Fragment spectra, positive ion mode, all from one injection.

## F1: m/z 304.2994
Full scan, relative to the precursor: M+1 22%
- High, above 40% of base peak: 58.065 [C3H8N+], 91.054 [C7H7+], 304.300 [precursor]
- Mid, 10-40%: 212.238 [C14H30N+ (C7H8 lost)]
- Low, below 10%: 68.967, 75.984
Result: Composition C21H38N+; not identified further. Retention 4.9 min. CE 50.

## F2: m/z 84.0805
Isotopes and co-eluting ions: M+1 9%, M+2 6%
- High, above 40% of base peak: 42.034 [C2H4N+ (C3H6 lost)]
- Mid, 10-40%: 47.066
Result: Composition C5H10N+; not identified further. Retention 5.0 min. CE 50.

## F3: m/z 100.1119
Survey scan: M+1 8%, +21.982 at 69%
- High, above 40% of base peak: 83.086 [C6H11+ (NH3 lost)], 100.112 [precursor]
- Mid, 10-40%: 55.054 [C4H7+ (C2H7N lost)], 62.910
Result: Composition C6H14N+; not identified further. Retention 4.9 min. CE 50.

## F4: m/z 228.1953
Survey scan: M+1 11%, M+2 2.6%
- High, above 40% of base peak: 55.054 [C4H7+ (C9H19NO2 lost)], 67.054 [C5H7+ (C8H19NO2 lost)], 81.070 [C6H9+ (C7H17NO2 lost)], 148.868, 216.207
Result: Composition C13H26NO2+; not identified further. Retention 5.0 min. CE 50.

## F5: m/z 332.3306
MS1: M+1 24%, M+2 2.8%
- High, above 40% of base peak: 58.065 [C3H8N+], 91.054 [C7H7+], 332.331 [precursor]
- Mid, 10-40%: 240.269 [C16H34N+ (C7H8 lost)]
Result: [M]+ of C23H42N: Benzyl-dimethyl-tetradecylammonium, CCCCCCCCCCCCCC[N+](C)(C)Cc1ccccc1, or an isomer much like it. Retention 4.9 min. CE 50.
Candidates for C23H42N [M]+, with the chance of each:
- 0.96 Benzyl-dimethyl-tetradecylammonium, CCCCCCCCCCCCCC[N+](C)(C)Cc1ccccc1
- 0.04 none of these

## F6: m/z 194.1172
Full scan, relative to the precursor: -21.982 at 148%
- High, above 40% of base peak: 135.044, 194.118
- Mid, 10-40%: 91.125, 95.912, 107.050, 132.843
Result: Unknown. Retention 4.9 min. CE 50.

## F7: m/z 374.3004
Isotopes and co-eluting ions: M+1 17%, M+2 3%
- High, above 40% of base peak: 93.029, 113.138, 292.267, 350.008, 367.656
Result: Unknown. Retention 5.0 min. CE 50.

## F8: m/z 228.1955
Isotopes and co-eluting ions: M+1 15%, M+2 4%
- High, above 40% of base peak: 55.054 [C4H7+ (C9H19NO2 lost)], 85.974, 95.086 [C7H11+ (C6H15NO2 lost)], 114.980
Result: Composition C13H26NO2+; not identified further. Retention 4.9 min. CE 50.

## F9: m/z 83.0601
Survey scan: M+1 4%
- High, above 40% of base peak: 42.034 [C2H4N+ (C2H3N lost)]
- Mid, 10-40%: 83.060 [precursor]
- Low, below 10%: 48.064, 72.999
Result: Composition C4H7N2+; not identified further. Retention 5.0 min. CE 50.

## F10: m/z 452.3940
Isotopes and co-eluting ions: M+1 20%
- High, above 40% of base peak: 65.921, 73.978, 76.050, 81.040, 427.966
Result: Unknown. Retention 4.9 min. CE 50.

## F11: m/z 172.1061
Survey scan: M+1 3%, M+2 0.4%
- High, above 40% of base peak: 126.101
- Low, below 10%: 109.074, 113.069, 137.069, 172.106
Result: Unassigned. Retention 4.9 min. CE 50.

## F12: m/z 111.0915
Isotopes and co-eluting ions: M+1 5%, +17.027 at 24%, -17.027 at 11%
- High, above 40% of base peak: 111.092 [precursor]
- Mid, 10-40%: 70.065 [C4H8N+ (C2H3N lost)]
- Low, below 10%: 42.034 [C2H4N+ (C4H7N lost)], 68.049 [C4H6N+ (C2H5N lost)]
Result: Composition C6H11N2+; not identified further. Retention 4.9 min. CE 50.

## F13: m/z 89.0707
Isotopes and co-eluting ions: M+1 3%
- High, above 40% of base peak: 72.044 [C3H6NO+ (NH3 lost)], 89.071 [precursor]
- Mid, 10-40%: 44.049 [C2H6N+ (CH3NO lost)], 71.060 [C3H7N2+ (H2O lost)]
- Low, below 10%: 45.034 [C2H5O+ (CH4N2 lost)]
Result: Likely formula C3H8N2O ([M+H]+, ion C3H9N2O+). Retention 5.0 min. CE 50.

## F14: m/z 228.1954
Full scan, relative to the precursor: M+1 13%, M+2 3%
- High, above 40% of base peak: 67.054 [C5H7+ (C8H19NO2 lost)], 95.086 [C7H11+ (C6H15NO2 lost)]
Result: Composition C13H26NO2+; not identified further. Retention 5.0 min. CE 50.

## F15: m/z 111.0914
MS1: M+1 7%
- High, above 40% of base peak: 111.092 [precursor]
- Mid, 10-40%: 70.065 [C4H8N+ (C2H3N lost)]
- Low, below 10%: 42.034 [C2H4N+ (C4H7N lost)], 107.009
Result: Composition C6H11N2+; not identified further. Retention 5.0 min. CE 50.

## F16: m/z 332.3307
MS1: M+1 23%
- High, above 40% of base peak: 58.065 [C3H8N+], 91.054 [C7H7+], 332.331 [precursor]
- Mid, 10-40%: 240.268 [C16H34N+ (C7H8 lost)]
Result: [M]+ of C23H42N: Benzyl-dimethyl-tetradecylammonium, CCCCCCCCCCCCCC[N+](C)(C)Cc1ccccc1, or an isomer much like it. Retention 4.9 min. CE 50.
Candidates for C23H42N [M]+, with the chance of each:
- 0.97 Benzyl-dimethyl-tetradecylammonium, CCCCCCCCCCCCCC[N+](C)(C)Cc1ccccc1
- 0.03 none of these

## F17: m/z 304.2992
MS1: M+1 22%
- High, above 40% of base peak: 91.054 [C7H7+], 304.300 [precursor]
- Mid, 10-40%: 58.065 [C3H8N+], 212.237 [C14H30N+ (C7H8 lost)]
- Low, below 10%: 287.779
Result: Composition C21H38N+; not identified further. Retention 4.9 min. CE 50.

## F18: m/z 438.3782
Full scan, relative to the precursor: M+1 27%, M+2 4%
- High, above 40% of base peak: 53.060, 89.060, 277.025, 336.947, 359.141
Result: Unknown. Retention 4.9 min. CE 50.

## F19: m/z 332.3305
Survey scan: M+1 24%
- High, above 40% of base peak: 58.065 [C3H8N+], 91.054 [C7H7+], 332.331 [precursor]
- Mid, 10-40%: 240.268 [C16H34N+ (C7H8 lost)]
Result: [M]+ of C23H42N: Benzyl-dimethyl-tetradecylammonium, CCCCCCCCCCCCCC[N+](C)(C)Cc1ccccc1, or an isomer much like it. Likely class: Benzene and substituted derivatives. Retention 5.0 min. CE 50.
Candidates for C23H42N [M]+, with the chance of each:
- 0.97 Benzyl-dimethyl-tetradecylammonium, CCCCCCCCCCCCCC[N+](C)(C)Cc1ccccc1
- 0.03 none of these

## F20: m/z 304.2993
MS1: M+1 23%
- High, above 40% of base peak: 91.054 [C7H7+], 304.300 [precursor]
- Mid, 10-40%: 58.065 [C3H8N+], 212.238 [C14H30N+ (C7H8 lost)]
- Low, below 10%: 302.791
Result: [M]+ of C21H38N: Benzododecinium, CCCCCCCCCCCC[N+](C)(C)Cc1ccccc1, or an isomer much like it. Likely class: Benzene and substituted derivatives. Retention 5.0 min. CE 50.
Candidates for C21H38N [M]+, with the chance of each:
- 0.97 Benzododecinium, CCCCCCCCCCCC[N+](C)(C)Cc1ccccc1
- 0.03 none of these

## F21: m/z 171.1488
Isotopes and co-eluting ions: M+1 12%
- High, above 40% of base peak: 46.065 [C2H8N+ (C7H11NO lost)], 72.044 [C3H6NO+ (C6H13N lost)], 89.071 [C3H9N2O+ (C6H10 lost)], 125.098, 171.150 [precursor]
- Mid, 10-40%: 40.937, 55.054 [C4H7+ (C5H12N2O lost)], 71.050 [C4H7O+ (C5H12N2 lost)], 125.109
Result: Likely formula C9H18N2O ([M+H]+, ion C9H19N2O+). Retention 5.0 min. CE 50.
Candidates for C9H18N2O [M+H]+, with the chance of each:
- 0.34 3-Cyclohexyl-1,1-dimethylurea, CN(C)C(=O)NC1CCCCC1
- 0.66 none of these

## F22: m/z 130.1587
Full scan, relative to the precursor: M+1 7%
- High, above 40% of base peak: 130.159 [precursor]
- Mid, 10-40%: 57.070 [C4H9+ (C4H11N lost)], 74.096 [C4H12N+ (C4H8 lost)]
- Low, below 10%: 41.039 [C3H5+ (C5H15N lost)], 42.034, 84.081
Result: Composition C8H20N+; not identified further. Retention 5.0 min. CE 50.

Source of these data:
Instrument: Thermo Orbitrap Exploris 240
Run type: blank
Dataset: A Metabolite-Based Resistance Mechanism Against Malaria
